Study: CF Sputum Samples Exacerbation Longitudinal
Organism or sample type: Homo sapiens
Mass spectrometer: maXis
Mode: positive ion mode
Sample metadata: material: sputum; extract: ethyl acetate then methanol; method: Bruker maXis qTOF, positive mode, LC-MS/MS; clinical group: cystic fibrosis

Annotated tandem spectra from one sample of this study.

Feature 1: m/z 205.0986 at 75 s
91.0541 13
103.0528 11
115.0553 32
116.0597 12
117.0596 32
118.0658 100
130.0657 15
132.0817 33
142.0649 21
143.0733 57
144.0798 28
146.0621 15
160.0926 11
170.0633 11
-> Ion C11H13N2O2+, likely [M+H]+ of C11H12N2O2; structure open.
Structure candidates for C11H12N2O2 [M+H]+, most likely first: Tryptophan, NC(Cc1c[nH]c2ccccc12)C(=O)O: 30% | none of these: 70%

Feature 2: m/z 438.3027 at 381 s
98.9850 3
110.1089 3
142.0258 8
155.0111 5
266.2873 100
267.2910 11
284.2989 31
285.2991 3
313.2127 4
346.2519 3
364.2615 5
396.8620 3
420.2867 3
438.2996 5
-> Ion C21H45NO6P+, likely [M+H]+ of C21H44NO6P; structure open. Class: Glycerophospholipids.

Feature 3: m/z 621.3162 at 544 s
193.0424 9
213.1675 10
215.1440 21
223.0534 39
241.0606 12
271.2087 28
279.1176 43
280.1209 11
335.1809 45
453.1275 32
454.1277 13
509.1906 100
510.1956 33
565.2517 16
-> Ion C33H51O7P2+, likely [M+H]+ of C33H50O7P2; structure open. Class: Benzene and substituted derivatives.
Structure candidates for C33H50O7P2 [M+H]+, most likely first: CC(C)(C)c1ccc(OP2OCC3(CO2)COP(=O)(Oc2ccc(C(C)(C)C)cc2C(C)(C)C)OC3)c(C(C)(C)C)c1: 30% | CC(C)(C)c1ccc(OP2(=O)OCC3(CO2)COP(=O)(c2ccc(C(C)(C)C)cc2C(C)(C)C)OC3)c(C(C)(C)C)c1 (in silico): 4% | none of these: 66%

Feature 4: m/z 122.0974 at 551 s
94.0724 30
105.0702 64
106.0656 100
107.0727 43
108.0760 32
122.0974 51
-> Ion C8H12N+, likely [M+H]+ of C8H11N; structure open.
Structure candidates for C8H11N [M+H]+, most likely first: N,N-Dimethylaniline, CN(C)c1ccccc1: 19% | none of these: 81%
